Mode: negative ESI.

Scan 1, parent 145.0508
strong (>30%): 85.0294 [C4H5O2- (loss of C2H4O2)] 87.0086 [C3H3O3- (loss of C3H6O)] 103.0593 129.0192 [C5H5O4- (loss of CH4)]
medium (5-30%): 57.0342 [C3H5O- (loss of C3H4O3)] 59.0136 [C2H3O2- (loss of C4H6O2)] 100.0404 101.0243 [C4H5O3- (loss of C2H4O)] 102.0559 103.0400 [C4H7O3- (loss of C2H2O)] 103.0530 129.0388
Call: Composition C6H9O4-; not identified further. (p = 1.00). Elutes at 11.3 min. Collision energy 40.

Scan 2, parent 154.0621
strong (>30%): 59.0136 [C2H3O2- (loss of C4H5N3)] 93.0456 [C5H5N2- (loss of CH3NO2)] 137.0355 [C6H5N2O2- (loss of NH3)] 154.0621 [C6H8N3O2- (precursor)]
medium (5-30%): 72.0090 [C2H2NO2- (loss of C4H6N2)] 108.0564 [C5H6N3- (loss of CH2O2)] 110.0723 [C5H8N3- (loss of CO2)] 136.0513 [C6H6N3O- (loss of H2O)]
weak (<5%): 67.0301 [C3H3N2- (loss of C3H5NO2)] 80.0381 81.0457 [C4H5N2- (loss of C2H3NO2)] 109.0406 [C5H5N2O- (loss of CH3NO)] 118.0412 [C6H4N3- (loss of 2 H2O)]
Call: Composition C6H8N3O2-; not identified further. Likely class: Carboxylic acids and derivatives. (p = 1.00). Elutes at 11.4 min. Collision energy 40.

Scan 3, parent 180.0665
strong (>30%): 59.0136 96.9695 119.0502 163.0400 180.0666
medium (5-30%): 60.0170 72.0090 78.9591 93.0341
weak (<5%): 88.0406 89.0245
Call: No confident match or formula. Elutes at 13.2 min. Collision energy 40.

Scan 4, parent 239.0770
strong (>30%): 59.0136 [C2H3O2-] 181.0593
medium (5-30%): 60.0169 61.0180 71.0136 [C3H3O2-] 78.9590 87.0086 [C3H3O3-] 89.0244 [C3H5O3-] 101.0243 [C4H5O3-] 161.0455 [C6H9O5- (loss of C2H6O3)] 163.0500 179.0567 [C6H11O6- (loss of C2H4O2)] 180.0591 181.0717 [C6H13O6- (loss of C2H2O2)] 197.1402
weak (<5%): 89.0131
Call: Composition C8H15O8-; not identified further. (p = 1.00). Elutes at 11.3 min. Collision energy 40.
Structure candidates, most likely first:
  myo-Inositol, OC1C(O)C(O)C(O)C(O)C1O as [M+CH3COO]-: 0.38
  [(2R,3S,4R,5R)-1,2,3,4,5,6-hexahydroxyhexyl] acetate, CC(=O)OC(O)C(O)C(O)C(O)C(O)CO as [M-H]-: 0.04
  other: 0.58

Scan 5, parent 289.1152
strong (>30%): 131.0825 [C5H11N2O2- (piece *NCCCC(N)C(=O)O)] 132.0301 [C4H6NO4- (piece *NC(CC(=O)O)C(=O)O)] 156.0778 [C6H10N3O2- (piece *C(=N)NCCCC(N)C(=O)O)] 173.1042 [C6H13N4O2- (piece *NC(=N)NCCCC(N)C(=O)O)]
medium (5-30%): 71.0138 88.0403 [C3H6NO2-] 95.0249 96.0088 112.0514 113.0355 114.0197 114.0557 115.0035 [C4H3O4- (piece *C(CC(=O)O)C(=O)O)] 185.0929 [C8H13N2O3-] 210.0885 [C9H12N3O3- (loss of CH5NO3)] 211.0722 [C9H11N2O4- (loss of CH6N2O2)] 227.1143 [C9H15N4O3- (loss of CH2O3)] 229.0826 [C9H13N2O5- (loss of CH4N2O)]
Call: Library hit: Argininosuccinic acid; C10H18N4O6; [M-H]-; N=C(NCCCC(N)C(=O)O)NC(CC(=O)O)C(=O)O. Elutes at 13.5 min. Collision energy 40.

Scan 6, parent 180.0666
strong (>30%): 59.0136 [C2H3O2-] 96.9695 119.0501 [C8H7O- (loss of CH3NO2)] 163.0400 [C9H7O3- (loss of NH3)] 180.0666 [C9H10NO3- (precursor)]
medium (5-30%): 60.0170 72.0091 [C2H2NO2-] 78.9590 89.0245 [C3H5O3- (loss of C6H5N)] 93.0344 [C6H5O- (loss of C3H5NO2)] 101.0243 [C4H5O3- (loss of C5H5N)]
weak (<5%): 88.0404 [C3H6NO2- (loss of C6H4O)]
Call: Formula C9H11NO3 ([M-H]-), rings plus double bonds: 5. No structure assigned. Elutes at 13.0 min. Collision energy 40.

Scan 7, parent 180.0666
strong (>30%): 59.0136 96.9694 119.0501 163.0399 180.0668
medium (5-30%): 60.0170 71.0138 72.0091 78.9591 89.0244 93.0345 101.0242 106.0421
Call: No annotation. Elutes at 12.8 min. Collision energy 40.

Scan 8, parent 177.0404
strong (>30%): 59.0136 [C2H3O2-]
medium (5-30%): 71.0504 [C4H7O-] 75.0088 [C2H3O3-] 87.0085 [C3H3O3- (loss of C3H6O3)] 101.0245 [C4H5O3- (loss of C2H4O3)] 115.0399 [C5H7O3- (loss of CH2O3)] 159.0292 [C6H7O5- (loss of H2O)] 177.0405 [C6H9O6- (precursor)]
weak (<5%): 75.8720 131.0349 [C5H7O4- (loss of CH2O2)]
Call: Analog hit: Tartaric acid | O=C(O)C(O)C(O)C(=O)O | [M-H]- | delta +28.0313 | +C2H4. Formula C6H10O6, [M-H]-. The link is tentative. Elutes at 11.2 min. Collision energy 40.

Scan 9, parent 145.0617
strong (>30%): 57.0344 [C3H5O- (loss of C2H4N2O2)] 59.0136 [C2H3O2- (loss of C3H6N2O)] 73.0295 [C3H5O2- (loss of C2H4N2O)] 83.0499 84.0454 [C4H6NO- (loss of CH3NO2)] 101.0608 102.0560 [C4H8NO2- (loss of HNCO)] 109.0405 [C5H5N2O- (loss of 2 H2O)] 127.0400 127.0511 [C5H7N2O2- (loss of H2O)] 128.0352 [C5H6NO3- (loss of NH3)] 145.0617 [C5H9N2O3- (precursor)]
medium (5-30%): 71.0138 [C3H3O2- (loss of C2H6N2O)] 74.0248 [C2H4NO2- (loss of C3H5NO)] 87.0087 [C3H3O3- (loss of C2H6N2)] 99.0452 99.0813 101.0718 [C4H9N2O- (loss of CO2)]
Call: Composition C5H9N2O3-; not identified further. Likely class: Carboxylic acids and derivatives. (p = 1.00). Elutes at 11.4 min. Collision energy 40.

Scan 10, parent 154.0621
strong (>30%): 93.0456 [C5H5N2- (loss of CH3NO2)] 137.0358 [C6H5N2O2- (loss of NH3)] 154.0620 [C6H8N3O2- (precursor)]
medium (5-30%): 59.0134 [C2H3O2- (loss of C4H5N3)] 59.0869 67.0493 86.9907 102.0970 126.0785 136.0513 [C6H6N3O- (loss of H2O)]
Call: Composition C6H8N3O2-; not identified further. Likely class: Carboxylic acids and derivatives. (p = 1.00). Elutes at 11.1 min. Collision energy 40.

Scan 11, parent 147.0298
strong (>30%): 85.0293 [C4H5O2- (loss of CH2O3)] 87.0086 [C3H3O3- (loss of C2H4O2)] 129.0192 [C5H5O4- (loss of H2O)] 147.0299 [C5H7O5- (precursor)]
medium (5-30%): 57.0344 [C3H5O- (loss of C2H2O4)] 59.0136 [C2H3O2- acetate or sugar cross-ring ion] 101.0241 [C4H5O3- (loss of CH2O2)] 103.0397 [C4H7O3- (loss of CO2)] 103.0596
weak (<5%): 100.0396
Call: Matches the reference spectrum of Citramalic acid. Formula C5H8O5, ion [M-H]-, structure C(=O)(O)C(C)(O)CC(=O)O. (Lipids and lipid-like molecules > Fatty Acyls). Elutes at 11.9 min. Collision energy 40.

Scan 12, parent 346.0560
strong (>30%): 78.9590 [O3P-] 96.9694 [H2O4P-]
medium (5-30%): 134.0471 [C5H4N5-]
weak (<5%): 150.9800 [C3H4O5P-]
Call: Level 2: adenosine 5'-monophosphate | C10H14N5O7P | [M-H]- | Nc1ncnc2c1ncn2C1OC(COP(=O)(O)O)C(O)C1O The spectrum does not separate it from 2'-Deoxyguanosine 5'-monophosphate (Nc1nc(=O)c2ncn(C3CC(O)C(COP(=O)(O)O)O3)c2[nH]1). Elutes at 11.5 min. Collision energy 40.

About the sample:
Study organism: Homo sapiens
Instrument: Thermo Q Exactive Plus Orbitrap
Sample: chromatography: HILIC; Water''s Xbridge amide (100 x 3mm, 3.5 um); material: Brain
Dataset: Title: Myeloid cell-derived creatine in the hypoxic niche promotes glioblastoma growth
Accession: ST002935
